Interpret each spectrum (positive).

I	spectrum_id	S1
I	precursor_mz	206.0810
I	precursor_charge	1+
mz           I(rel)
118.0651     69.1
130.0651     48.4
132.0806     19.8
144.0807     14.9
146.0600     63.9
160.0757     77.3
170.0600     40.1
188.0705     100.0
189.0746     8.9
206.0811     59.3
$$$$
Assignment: C11H11NO3, seen as [M+H]+. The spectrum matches Indolelactic acid, O=C(O)C(O)Cc1c[nH]c2ccccc12 (MSI level 2). Class: Indoles and derivatives. Retention time: 2.8 min.
Fragment ions: 118.0651 = C8H8N+ from *c1c[nH]c2ccccc12; 130.0651 = C9H8N+ indolylmethyl (quinolinium); 132.0806 = C9H10N+ from *Cc1c[nH]c2ccccc12; 144.0807 = C10H10N+ (loss of CH2O3); 146.0600 = C9H8NO+ (loss of C2H4O2); 160.0757 = C10H10NO+ (loss of CH2O2); 170.0600 = C11H8NO+ (loss of 2 H2O); 188.0705 = C11H10NO2+ (loss of H2O); 206.0811 = precursor

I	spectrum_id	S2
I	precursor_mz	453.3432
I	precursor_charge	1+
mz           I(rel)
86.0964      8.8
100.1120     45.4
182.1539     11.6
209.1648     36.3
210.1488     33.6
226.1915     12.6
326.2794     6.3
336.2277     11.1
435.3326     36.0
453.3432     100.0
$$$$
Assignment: Composition C24H45N4O4+; not identified further. Likely class: Lactams. Confidence 0.99. Retention time: 3.0 min.
Fragment ions: 86.0964 = C5H12N+; 100.1120 = C6H14N+; 182.1539 = C11H20NO+; 209.1648 = C12H21N2O+; 210.1488 = C12H20NO2+; 226.1915 = C12H24N3O+; 326.2794 = C18H36N3O2+ (loss of C6H9NO2); 336.2277 = C18H30N3O3+ (loss of C6H15NO); 435.3326 = C24H43N4O3+ (loss of H2O); 453.3432 = precursor

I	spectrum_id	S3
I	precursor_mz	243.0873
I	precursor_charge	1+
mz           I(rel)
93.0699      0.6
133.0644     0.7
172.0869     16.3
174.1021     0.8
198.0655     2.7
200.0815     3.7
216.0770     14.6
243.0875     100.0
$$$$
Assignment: C12H10N4O2, seen as [M+H]+; assigned to lumichrome, Cc1cc2nc3[nH]c(=O)[nH]c(=O)c3nc2cc1C. Likely class: Pteridines and derivatives. Confidence 0.95. Retention time: 3.2 min.
Structure candidates for C12H10N4O2 [M+H]+, most likely first: lumichrome, Cc1cc2nc3[nH]c(=O)[nH]c(=O)c3nc2cc1C, p=0.95; none of these, p=0.05
Fragment ions: 133.0644 = C9H9O+ (loss of C3H2N4O); 172.0869 = C10H10N3+ (loss of C2HNO2); 198.0655 = C11H8N3O+ (loss of CH3NO); 200.0815 = C11H10N3O+ (loss of HNCO); 216.0770 = C11H10N3O2+ (loss of HCN); 243.0875 = precursor

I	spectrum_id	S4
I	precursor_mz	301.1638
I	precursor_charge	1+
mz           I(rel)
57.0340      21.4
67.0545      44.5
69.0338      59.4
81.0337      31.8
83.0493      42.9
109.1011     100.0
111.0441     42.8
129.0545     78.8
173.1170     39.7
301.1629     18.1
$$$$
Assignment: Composition C15H25O6+; not identified further. Confidence 0.97. Retention time: 3.2 min.
Fragment ions: 57.0340 = C3H5O+; 67.0545 = C5H7+; 69.0338 = C4H5O+; 81.0337 = C5H5O+; 83.0493 = C5H7O+; 109.1011 = C8H13+ (loss of C7H12O6); 111.0441 = C6H7O2+ (loss of C9H18O4); 129.0545 = C6H9O3+ (loss of C9H16O3); 173.1170 = C9H17O3+ (loss of C6H8O3); 301.1629 = precursor

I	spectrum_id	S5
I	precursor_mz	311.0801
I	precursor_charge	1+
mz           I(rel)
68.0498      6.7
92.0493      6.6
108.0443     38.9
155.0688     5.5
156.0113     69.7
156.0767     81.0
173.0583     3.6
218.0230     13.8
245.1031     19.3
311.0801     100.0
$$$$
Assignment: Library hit: Sulfadimethoxine; C12H14N4O4S; [M+H]+; COc1cc(NS(=O)(=O)c2ccc(N)cc2)nc(OC)n1. Regioisomers cannot be ruled out by MS2. Compound class: Benzene and substituted derivatives. Retention time: 3.6 min.
Fragment ions: 92.0493 = C6H6N+ from *c1ccc(N)cc1; 108.0443 = C6H6NO+; 156.0113 = C6H6NO2S+ from *S(=O)(=O)c1ccc(N)cc1; 156.0767 = C6H10N3O2+ from *Nc1cc(OC)nc(OC)n1; 218.0230 = C6H8N3O4S+ from *S(=O)(=O)Nc1cc(OC)nc(OC)n1; 245.1031 = C12H13N4O2+ (loss of H2O2S); 311.0801 = precursor

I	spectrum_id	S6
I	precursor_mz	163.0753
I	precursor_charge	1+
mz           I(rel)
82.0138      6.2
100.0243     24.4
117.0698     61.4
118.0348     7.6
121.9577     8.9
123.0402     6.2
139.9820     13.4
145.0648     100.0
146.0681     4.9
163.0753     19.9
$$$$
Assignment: Composition C10H11O2+; not identified further. May be an in-source fragment. Confidence 1.00. Retention time: 4.1 min.
Fragment ions: 117.0698 = C9H9+ (loss of CH2O2); 145.0648 = C10H9O+ (loss of H2O); 163.0753 = precursor

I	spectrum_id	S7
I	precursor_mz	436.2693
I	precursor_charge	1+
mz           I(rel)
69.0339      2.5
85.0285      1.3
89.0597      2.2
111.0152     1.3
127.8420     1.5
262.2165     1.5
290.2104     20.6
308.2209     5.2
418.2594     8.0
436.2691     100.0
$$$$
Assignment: Composition C24H38NO6+; not identified further. Confidence 0.91. Retention time: 4.1 min.
Fragment ions: 69.0339 = C4H5O+; 85.0285 = C4H5O2+; 262.2165 = C17H28NO+ (loss of C7H10O5); 290.2104 = C18H28NO2+ (loss of C6H10O4); 308.2209 = C18H30NO3+ (loss of C6H8O3); 418.2594 = C24H36NO5+ (loss of H2O); 436.2691 = precursor

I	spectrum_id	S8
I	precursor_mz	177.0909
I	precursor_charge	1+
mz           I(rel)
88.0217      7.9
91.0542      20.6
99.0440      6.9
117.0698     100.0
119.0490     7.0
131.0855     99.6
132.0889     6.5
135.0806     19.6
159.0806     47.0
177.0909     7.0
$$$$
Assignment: C11H13O2+; most likely C11H12O2 as [M+H]+. No structure assigned. Confidence 0.98. Retention time: 4.2 min.
Fragment ions: 91.0542 = C7H7+ (loss of C4H6O2); 99.0440 = C5H7O2+ (loss of C6H6); 117.0698 = C9H9+ (loss of C2H4O2); 119.0490 = C8H7O+ (loss of C3H6O); 131.0855 = C10H11+ (loss of CH2O2); 135.0806 = C9H11O+ (loss of C2H2O); 159.0806 = C11H11O+ (loss of H2O); 177.0909 = precursor

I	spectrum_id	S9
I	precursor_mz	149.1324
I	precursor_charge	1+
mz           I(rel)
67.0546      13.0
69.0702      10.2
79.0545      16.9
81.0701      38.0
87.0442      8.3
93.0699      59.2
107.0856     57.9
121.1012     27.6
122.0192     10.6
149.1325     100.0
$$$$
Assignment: Composition C11H17+; not identified further. Confidence 1.00. Retention time: 4.2 min.
Fragment ions: 67.0546 = C5H7+ (loss of C6H10); 69.0702 = C5H9+ (loss of C6H8); 79.0545 = C6H7+ (loss of C5H10); 81.0701 = C6H9+ (loss of C5H8); 93.0699 = C7H9+ (loss of C4H8); 107.0856 = C8H11+ (loss of C3H6); 121.1012 = C9H13+ (loss of C2H4); 149.1325 = precursor

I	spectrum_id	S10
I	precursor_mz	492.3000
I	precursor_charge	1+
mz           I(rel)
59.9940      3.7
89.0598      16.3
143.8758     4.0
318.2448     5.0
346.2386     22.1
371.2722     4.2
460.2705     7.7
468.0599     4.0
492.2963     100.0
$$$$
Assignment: No confident match or formula. Retention time: 4.2 min.

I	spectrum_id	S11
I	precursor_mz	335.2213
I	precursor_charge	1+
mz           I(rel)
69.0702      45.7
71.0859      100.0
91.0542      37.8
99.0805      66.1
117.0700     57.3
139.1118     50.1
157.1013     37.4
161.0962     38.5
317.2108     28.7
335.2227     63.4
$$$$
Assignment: Composition C20H31O4+; not identified further. Confidence 1.00. Retention time: 4.2 min.
Fragment ions: 69.0702 = C5H9+; 71.0859 = C5H11+; 91.0542 = C7H7+; 99.0805 = C6H11O+; 117.0700 = C9H9+; 139.1118 = C9H15O+ (loss of C11H16O3); 157.1013 = C12H13+ (loss of C8H18O4); 161.0962 = C11H13O+ (loss of C9H18O3); 317.2108 = C20H29O3+ (loss of H2O); 335.2227 = precursor

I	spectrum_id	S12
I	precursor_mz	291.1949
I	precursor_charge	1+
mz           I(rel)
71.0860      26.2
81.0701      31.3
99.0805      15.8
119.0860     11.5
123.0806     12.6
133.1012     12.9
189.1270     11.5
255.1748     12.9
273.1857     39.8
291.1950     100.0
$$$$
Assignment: Composition C18H27O3+; not identified further. Confidence 0.99. Retention time: 4.3 min.
Fragment ions: 71.0860 = C5H11+; 81.0701 = C6H9+; 99.0805 = C6H11O+ (loss of C12H16O2); 119.0860 = C9H11+ (loss of C9H16O3); 123.0806 = C8H11O+ (loss of C10H16O2); 133.1012 = C10H13+ (loss of C8H14O3); 189.1270 = C13H17O+ (loss of C5H10O2); 255.1748 = C18H23O+ (loss of 2 H2O); 273.1857 = C18H25O2+ (loss of H2O); 291.1950 = precursor

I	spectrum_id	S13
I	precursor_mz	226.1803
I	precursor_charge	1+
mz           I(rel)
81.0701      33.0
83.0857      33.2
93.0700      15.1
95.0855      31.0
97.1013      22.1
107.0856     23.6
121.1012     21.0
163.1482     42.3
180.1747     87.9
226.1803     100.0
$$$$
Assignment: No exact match. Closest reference: FA 13:1;O2 ([M+H-H2O]+ 227.1642), shifted by -0.9840 (+HN -O). That gives C13H24NO2+. Most simply O replaced by NH (such as acid to amide), position undetermined. The scaffold is a hypothesis. Retention time: 4.3 min.
Fragment ions: 81.0701 = C6H9+ (loss of C7H15NO2); 83.0857 = C6H11+ (loss of C7H13NO2); 93.0700 = C7H9+ (loss of C6H15NO2); 95.0855 = C7H11+ (loss of C6H13NO2); 97.1013 = C7H13+ (loss of C6H11NO2); 107.0856 = C8H11+ (loss of C5H13NO2); 121.1012 = C9H13+ (loss of C4H11NO2); 163.1482 = C12H19+ (loss of CH5NO2); 180.1747 = C12H22N+ (loss of CH2O2); 226.1803 = precursor

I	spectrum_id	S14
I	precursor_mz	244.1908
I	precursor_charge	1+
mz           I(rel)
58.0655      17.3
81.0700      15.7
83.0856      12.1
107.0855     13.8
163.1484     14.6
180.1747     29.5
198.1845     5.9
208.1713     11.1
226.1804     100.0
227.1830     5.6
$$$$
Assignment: C13H26NO3+; most likely C13H25NO3 as [M+H]+. No structure assigned. Likely class: Fatty Acyls. Confidence 0.95. Retention time: 4.3 min.
Structure candidates for C13H25NO3 [M+H]+, most likely first: 13-amino-13-oxotridecanoic acid, NC(=O)CCCCCCCCCCCC(=O)O (in silico), p=0.21; none of these, p=0.79
Fragment ions: 58.0655 = C3H8N+ (loss of C10H18O3); 81.0700 = C6H9+ (loss of C7H17NO3); 83.0856 = C6H11+ (loss of C7H15NO3); 107.0855 = C8H11+ (loss of C5H15NO3); 163.1484 = C12H19+ (loss of CH7NO3); 180.1747 = C12H22N+ (loss of CH2O2 + H2O); 198.1845 = C12H24NO+ (loss of CH2O2); 226.1804 = C13H24NO2+ (loss of H2O)

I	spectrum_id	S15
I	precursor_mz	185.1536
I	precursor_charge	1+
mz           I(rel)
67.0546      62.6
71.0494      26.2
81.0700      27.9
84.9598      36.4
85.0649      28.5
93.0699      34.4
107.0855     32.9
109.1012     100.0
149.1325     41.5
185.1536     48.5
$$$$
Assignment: C11H21O2+; most likely C11H20O2 as [M+H]+. No structure assigned. Confidence 0.88. Retention time: 4.4 min.
Fragment ions: 67.0546 = C5H7+ (loss of C6H14O2); 71.0494 = C4H7O+ (loss of C7H14O); 81.0700 = C6H9+ (loss of C5H12O2); 85.0649 = C5H9O+ (loss of C6H12O); 93.0699 = C7H9+ (loss of C4H12O2); 107.0855 = C8H11+ (loss of C3H10O2); 109.1012 = C8H13+ (loss of C3H8O2); 149.1325 = C11H17+ (loss of 2 H2O); 185.1536 = precursor

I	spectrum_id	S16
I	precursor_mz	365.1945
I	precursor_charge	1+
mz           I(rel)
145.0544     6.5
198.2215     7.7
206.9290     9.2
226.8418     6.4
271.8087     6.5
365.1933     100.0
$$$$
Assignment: Not annotated. Retention time: 4.4 min.

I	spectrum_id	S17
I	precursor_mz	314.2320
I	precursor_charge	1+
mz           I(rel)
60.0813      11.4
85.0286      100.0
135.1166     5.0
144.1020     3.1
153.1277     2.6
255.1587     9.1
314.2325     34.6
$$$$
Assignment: CAR 10:1, C17H32NO4, [M]+ (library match). (acylcarnitine). Retention time: 4.4 min.
Fragment ions: 60.0813 = C3H10N+; 85.0286 = C4H5O2+; 135.1166 = C10H15+ (loss of C7H17NO4); 153.1277 = C10H17O+ (loss of C7H15NO3); 255.1587 = C14H23O4+ (loss of C3H9N); 314.2325 = precursor

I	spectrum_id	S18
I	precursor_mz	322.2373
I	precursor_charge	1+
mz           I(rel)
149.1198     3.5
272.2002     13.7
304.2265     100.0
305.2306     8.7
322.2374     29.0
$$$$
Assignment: C19H32NO3+; most likely C19H31NO3 as [M+H]+. No structure assigned. Confidence 0.99. Retention time: 4.4 min.
Fragment ions: 272.2002 = C18H26NO+ (loss of CH6O2); 304.2265 = C19H30NO2+ (loss of H2O); 322.2374 = precursor

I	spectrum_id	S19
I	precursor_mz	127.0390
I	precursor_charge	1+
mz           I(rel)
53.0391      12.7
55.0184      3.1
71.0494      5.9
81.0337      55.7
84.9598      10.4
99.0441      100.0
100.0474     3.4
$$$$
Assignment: Composition C6H7O3+; not identified further. Confidence 1.00. Retention time: 4.4 min.
Fragment ions: 53.0391 = C4H5+ (loss of C2H2O3); 71.0494 = C4H7O+ (loss of C2O2); 81.0337 = C5H5O+ (loss of CH2O2); 99.0441 = C5H7O2+ (loss of CO)

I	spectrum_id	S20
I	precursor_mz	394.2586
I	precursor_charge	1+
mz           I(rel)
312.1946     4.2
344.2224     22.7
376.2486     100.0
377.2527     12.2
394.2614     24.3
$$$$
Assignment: C22H36NO5+; most likely C22H35NO5 as [M+H]+. No structure assigned. Likely class: Prenol lipids. Confidence 0.99. Retention time: 4.5 min.
Fragment ions: 312.1946 = C20H26NO2+ (loss of C2H10O3); 344.2224 = C21H30NO3+ (loss of CH6O2); 376.2486 = C22H34NO4+ (loss of H2O); 394.2614 = precursor

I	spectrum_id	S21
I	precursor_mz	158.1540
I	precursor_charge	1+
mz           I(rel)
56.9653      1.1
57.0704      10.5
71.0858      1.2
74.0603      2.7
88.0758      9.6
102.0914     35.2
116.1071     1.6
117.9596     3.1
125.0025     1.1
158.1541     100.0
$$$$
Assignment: C9H20NO+; most likely C9H19NO as [M+H]+. No structure assigned. Confidence 0.99. Retention time: 4.6 min.
Fragment ions: 57.0704 = C4H9+ (loss of C5H11NO); 74.0603 = C3H8NO+ (loss of C6H12); 88.0758 = C4H10NO+ (loss of C5H10); 102.0914 = C5H12NO+ (loss of C4H8); 116.1071 = C6H14NO+ (loss of C3H6); 158.1541 = precursor

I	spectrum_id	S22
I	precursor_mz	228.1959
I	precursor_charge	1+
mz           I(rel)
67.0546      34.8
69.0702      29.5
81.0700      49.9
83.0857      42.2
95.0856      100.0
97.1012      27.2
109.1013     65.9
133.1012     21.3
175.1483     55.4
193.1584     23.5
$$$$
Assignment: Composition C13H26NO2+; not identified further. Likely class: Fatty Acyls. Confidence 1.00. Retention time: 4.6 min.
Fragment ions: 67.0546 = C5H7+ (loss of C8H19NO2); 69.0702 = C5H9+ (loss of C8H17NO2); 81.0700 = C6H9+ (loss of C7H17NO2); 83.0857 = C6H11+ (loss of C7H15NO2); 95.0856 = C7H11+ (loss of C6H15NO2); 97.1012 = C7H13+ (loss of C6H13NO2); 109.1013 = C8H13+ (loss of C5H13NO2); 133.1012 = C10H13+ (loss of C3H13NO2); 175.1483 = C13H19+ (loss of 2 H2O + NH3); 193.1584 = C13H21O+ (loss of H2O + NH3)

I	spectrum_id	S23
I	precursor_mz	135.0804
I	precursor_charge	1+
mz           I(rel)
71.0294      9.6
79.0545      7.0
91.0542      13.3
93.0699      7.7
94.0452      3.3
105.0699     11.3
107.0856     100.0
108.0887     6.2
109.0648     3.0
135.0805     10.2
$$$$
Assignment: C9H11O+; most likely C9H10O as [M+H]+. No structure assigned. Likely class: Benzene and substituted derivatives. Confidence 0.87. Retention time: 4.6 min.
Structure candidates for C9H10O [M+H]+, most likely first: 3,4-Dimethylbenzaldehyde, Cc1ccc(C=O)cc1C, p=0.15; 2,4-Dimethylbenzaldehyde, Cc1ccc(C=O)c(C)c1, p=0.07; 3,5-Dimethylbenzaldehyde, Cc1cc(C)cc(C=O)c1, p=0.04; none of these, p=0.74
Fragment ions: 79.0545 = C6H7+ (loss of C3H4O); 91.0542 = C7H7+ (loss of C2H4O); 93.0699 = C7H9+ (loss of C2H2O); 105.0699 = C8H9+ (loss of CH2O); 107.0856 = C8H11+ (loss of CO); 135.0805 = precursor

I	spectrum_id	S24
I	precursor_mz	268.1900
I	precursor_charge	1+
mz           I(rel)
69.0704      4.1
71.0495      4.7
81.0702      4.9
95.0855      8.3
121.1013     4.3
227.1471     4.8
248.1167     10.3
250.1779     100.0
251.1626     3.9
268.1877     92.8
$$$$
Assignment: Unassigned. Retention time: 4.7 min.

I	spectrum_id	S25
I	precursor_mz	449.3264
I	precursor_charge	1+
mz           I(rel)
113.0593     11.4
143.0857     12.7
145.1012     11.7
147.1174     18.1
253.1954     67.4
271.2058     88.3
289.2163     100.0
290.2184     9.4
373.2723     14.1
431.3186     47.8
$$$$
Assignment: C27H45O5+; most likely C27H44O5 as [M+H]+. No structure assigned. Likely class: Steroids and steroid derivatives. Confidence 0.97. Retention time: 4.8 min.
Fragment ions: 113.0593 = C6H9O2+; 143.0857 = C11H11+; 145.1012 = C11H13+; 147.1174 = C11H15+; 271.2058 = C19H27O+ (loss of C8H18O4); 289.2163 = C19H29O2+ (loss of C8H16O3); 373.2723 = C24H37O3+ (loss of C3H8O2)

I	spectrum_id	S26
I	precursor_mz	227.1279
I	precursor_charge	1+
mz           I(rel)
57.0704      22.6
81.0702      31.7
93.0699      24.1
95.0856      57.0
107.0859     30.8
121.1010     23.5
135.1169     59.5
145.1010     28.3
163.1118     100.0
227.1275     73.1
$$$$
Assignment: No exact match. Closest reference: Dodecanedioic acid, O=C(O)CCCCCCCCCCC(=O)O ([M+H]+ 231.1591), shifted by -4.0313 (-H4). Formula C12H18O4, [M+H]+. The scaffold is a hypothesis. Retention time: 4.9 min.
Fragment ions: 57.0704 = C4H9+ (loss of C8H10O4); 81.0702 = C6H9+ (loss of C6H10O4); 93.0699 = C7H9+ (loss of C5H10O4); 95.0856 = C7H11+ (loss of C5H8O4); 107.0859 = C8H11+ (loss of C4H8O4); 121.1010 = C9H13+ (loss of C3H6O4); 135.1169 = C10H15+ (loss of C2H4O4); 145.1010 = C11H13+ (loss of CH6O4); 163.1118 = C11H15O+ (loss of CH2O2 + H2O); 227.1275 = precursor

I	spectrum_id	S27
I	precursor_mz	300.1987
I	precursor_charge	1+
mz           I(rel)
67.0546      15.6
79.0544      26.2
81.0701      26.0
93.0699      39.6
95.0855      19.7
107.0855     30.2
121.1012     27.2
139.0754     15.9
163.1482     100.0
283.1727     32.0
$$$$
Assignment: Composition C16H30NO2S+; not identified further. Confidence 0.93. Retention time: 4.9 min.
Fragment ions: 67.0546 = C5H7+; 79.0544 = C6H7+; 81.0701 = C6H9+; 93.0699 = C7H9+; 95.0855 = C7H11+; 107.0855 = C8H11+ (loss of C8H19NO2S); 121.1012 = C9H13+ (loss of C7H17NO2S); 139.0754 = C8H11O2+ (loss of C8H19NS); 163.1482 = C12H19+ (loss of C4H11NO2S); 283.1727 = C16H27O2S+ (loss of NH3)

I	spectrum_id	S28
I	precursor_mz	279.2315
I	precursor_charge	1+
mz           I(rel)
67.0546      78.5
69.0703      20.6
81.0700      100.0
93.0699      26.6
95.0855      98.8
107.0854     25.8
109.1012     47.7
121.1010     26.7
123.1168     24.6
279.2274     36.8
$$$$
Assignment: Composition C18H31O2+; not identified further. Likely class: Fatty Acyls. Confidence 1.00. Retention time: 5.0 min.
Fragment ions: 67.0546 = C5H7+; 69.0703 = C5H9+; 81.0700 = C6H9+ (loss of C12H22O2); 93.0699 = C7H9+ (loss of C11H22O2); 95.0855 = C7H11+ (loss of C11H20O2); 107.0854 = C8H11+ (loss of C10H20O2); 109.1012 = C8H13+ (loss of C10H18O2); 121.1010 = C9H13+ (loss of C9H18O2); 123.1168 = C9H15+ (loss of C9H16O2)

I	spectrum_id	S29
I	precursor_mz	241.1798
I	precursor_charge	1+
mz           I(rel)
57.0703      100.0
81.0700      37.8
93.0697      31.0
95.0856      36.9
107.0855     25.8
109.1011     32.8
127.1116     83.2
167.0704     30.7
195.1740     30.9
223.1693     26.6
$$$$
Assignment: Composition C14H25O3+; not identified further. Confidence 0.99. Retention time: 5.0 min.
Fragment ions: 57.0703 = C4H9+ (loss of C10H16O3); 81.0700 = C6H9+ (loss of C8H16O3); 93.0697 = C7H9+ (loss of C7H16O3); 95.0856 = C7H11+ (loss of C7H14O3); 107.0855 = C8H11+ (loss of C6H14O3); 109.1011 = C8H13+ (loss of C6H12O3); 127.1116 = C8H15O+ (loss of C6H10O2); 195.1740 = C13H23O+ (loss of CH2O2); 223.1693 = C14H23O2+ (loss of H2O)

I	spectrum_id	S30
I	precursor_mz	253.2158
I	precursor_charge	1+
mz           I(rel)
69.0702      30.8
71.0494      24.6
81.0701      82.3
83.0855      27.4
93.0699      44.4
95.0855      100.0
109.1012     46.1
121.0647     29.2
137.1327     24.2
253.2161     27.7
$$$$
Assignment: Composition C16H29O2+; not identified further. Confidence 1.00. Retention time: 5.1 min.
Fragment ions: 69.0702 = C5H9+ (loss of C11H20O2); 71.0494 = C4H7O+ (loss of C12H22O); 81.0701 = C6H9+ (loss of C10H20O2); 83.0855 = C6H11+ (loss of C10H18O2); 93.0699 = C7H9+ (loss of C9H20O2); 95.0855 = C7H11+ (loss of C9H18O2); 109.1012 = C8H13+ (loss of C8H16O2); 121.0647 = C8H9O+ (loss of C8H20O); 137.1327 = C10H17+ (loss of C6H12O2); 253.2161 = precursor

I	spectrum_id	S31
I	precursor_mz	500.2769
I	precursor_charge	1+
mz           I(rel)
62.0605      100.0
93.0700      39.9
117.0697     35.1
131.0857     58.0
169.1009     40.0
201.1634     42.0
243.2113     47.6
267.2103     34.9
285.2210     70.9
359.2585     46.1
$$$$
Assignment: Fragments are those of a lysophosphatidylethanolamine. Mass fits LPE 20:5, C25H42NO7P, as [M+H]+. Retention time: 5.2 min.
Fragment ions: 62.0605 = C2H8NO+; 93.0700 = C7H9+; 117.0697 = C9H9+; 131.0857 = C10H11+; 169.1009 = C13H13+; 201.1634 = C15H21+; 243.2113 = C18H27+; 267.2103 = C20H27+; 285.2210 = C20H29O+; 359.2585 = C23H35O3+ (loss of C2H8NO4P)

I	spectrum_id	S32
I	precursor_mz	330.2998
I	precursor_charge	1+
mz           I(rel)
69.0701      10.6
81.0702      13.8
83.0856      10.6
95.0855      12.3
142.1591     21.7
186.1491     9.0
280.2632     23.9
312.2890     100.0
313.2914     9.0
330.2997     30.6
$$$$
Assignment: C19H40NO3+; most likely C19H39NO3 as [M+H]+. No structure assigned. Confidence 0.89. Retention time: 5.2 min.
Structure candidates for C19H39NO3 [M+H]+, most likely first: CCCCCCCCC(N)C(O)CCCCCCCC(=O)OC (in silico), p=0.06; methyl 9-amino-10-hydroxyoctadecanoate, CCCCCCCCC(O)C(N)CCCCCCCC(=O)OC, p=0.06; none of these, p=0.88
Fragment ions: 69.0701 = C5H9+; 81.0702 = C6H9+; 83.0856 = C6H11+; 95.0855 = C7H11+; 142.1591 = C9H20N+ (loss of C10H20O3); 186.1491 = C10H20NO2+ (loss of C9H20O); 280.2632 = C18H34NO+ (loss of CH6O2); 312.2890 = C19H38NO2+ (loss of H2O); 330.2997 = precursor

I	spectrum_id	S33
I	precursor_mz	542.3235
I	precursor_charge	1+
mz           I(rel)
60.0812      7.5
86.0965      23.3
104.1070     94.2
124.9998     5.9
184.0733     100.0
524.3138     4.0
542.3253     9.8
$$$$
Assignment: LPC 20:5, C28H48NO7P, [M+H]+; lysophosphatidylcholine by its class-specific fragments. The chain is known only by its carbons and double bonds. Retention time: 5.2 min.
Fragment ions: 60.0812 = C3H10N+; 86.0965 = C5H12N+; 104.1070 = C5H14NO+; 124.9998 = C2H6O4P+; 184.0733 = C5H15NO4P+; 524.3138 = C28H47NO6P+ (loss of H2O); 542.3253 = precursor

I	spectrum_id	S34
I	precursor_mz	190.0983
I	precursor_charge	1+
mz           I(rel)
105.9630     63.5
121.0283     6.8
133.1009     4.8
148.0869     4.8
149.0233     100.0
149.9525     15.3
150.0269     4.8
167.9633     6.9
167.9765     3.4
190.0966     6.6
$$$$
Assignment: No annotation. Retention time: 5.2 min.

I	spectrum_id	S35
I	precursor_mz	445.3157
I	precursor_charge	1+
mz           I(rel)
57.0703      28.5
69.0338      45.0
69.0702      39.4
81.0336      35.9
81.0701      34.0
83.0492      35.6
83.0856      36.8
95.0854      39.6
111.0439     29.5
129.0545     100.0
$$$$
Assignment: Composition C24H45O7+; not identified further. Confidence 0.91. Retention time: 5.3 min.
Fragment ions: 57.0703 = C4H9+; 69.0338 = C4H5O+; 69.0702 = C5H9+; 81.0336 = C5H5O+; 81.0701 = C6H9+; 83.0492 = C5H7O+; 83.0856 = C6H11+; 95.0854 = C7H11+; 111.0439 = C6H7O2+; 129.0545 = C6H9O3+

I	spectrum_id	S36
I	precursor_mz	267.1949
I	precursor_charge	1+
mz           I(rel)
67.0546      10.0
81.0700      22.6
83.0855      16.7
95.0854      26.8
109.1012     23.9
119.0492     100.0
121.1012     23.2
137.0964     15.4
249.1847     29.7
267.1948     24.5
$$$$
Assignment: Composition C16H27O3+; not identified further. Confidence 1.00. Retention time: 5.3 min.
Fragment ions: 67.0546 = C5H7+; 81.0700 = C6H9+ (loss of C10H18O3); 83.0855 = C6H11+ (loss of C10H16O3); 95.0854 = C7H11+ (loss of C9H16O3); 109.1012 = C8H13+ (loss of C8H14O3); 119.0492 = C8H7O+ (loss of C8H20O2); 121.1012 = C9H13+ (loss of C7H14O3); 137.0964 = C9H13O+ (loss of C7H14O2); 249.1847 = C16H25O2+ (loss of H2O); 267.1948 = precursor

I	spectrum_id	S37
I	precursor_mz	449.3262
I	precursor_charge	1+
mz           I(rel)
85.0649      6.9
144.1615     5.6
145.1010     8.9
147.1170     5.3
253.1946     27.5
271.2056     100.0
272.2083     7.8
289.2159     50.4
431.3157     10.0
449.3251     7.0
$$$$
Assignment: Composition C27H45O5+; not identified further. Confidence 0.99. Retention time: 5.3 min.
Fragment ions: 85.0649 = C5H9O+; 145.1010 = C11H13+; 147.1170 = C11H15+; 271.2056 = C19H27O+ (loss of C8H18O4); 289.2159 = C19H29O2+ (loss of C8H16O3); 431.3157 = C27H43O4+ (loss of H2O); 449.3251 = precursor

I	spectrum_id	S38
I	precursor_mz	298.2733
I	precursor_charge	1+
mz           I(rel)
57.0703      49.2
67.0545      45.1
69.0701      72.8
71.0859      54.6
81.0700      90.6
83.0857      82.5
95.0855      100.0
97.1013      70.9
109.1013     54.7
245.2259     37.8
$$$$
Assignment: Composition C18H36NO2+; not identified further. Confidence 1.00. Retention time: 5.3 min.
Fragment ions: 57.0703 = C4H9+; 67.0545 = C5H7+; 69.0701 = C5H9+; 71.0859 = C5H11+; 81.0700 = C6H9+; 83.0857 = C6H11+; 95.0855 = C7H11+; 97.1013 = C7H13+; 109.1013 = C8H13+ (loss of C10H23NO2); 245.2259 = C18H29+ (loss of 2 H2O + NH3)

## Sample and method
Sample origin: Mus musculus
Acquired on: Q Exactive
Preparation in this study: Serum extracted with methanol-water (4:1), with sulfonamide internal standards; reverse-phase C18 LC, Q Exactive, positive electrospray.
Material: serum
Extract: methanol-water (4:1)
Method: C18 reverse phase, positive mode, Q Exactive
Strain: C57BL/6N
Health: healthy
Treatment: control (no sleep deprivation)
Dataset: ONR Primary - plasma
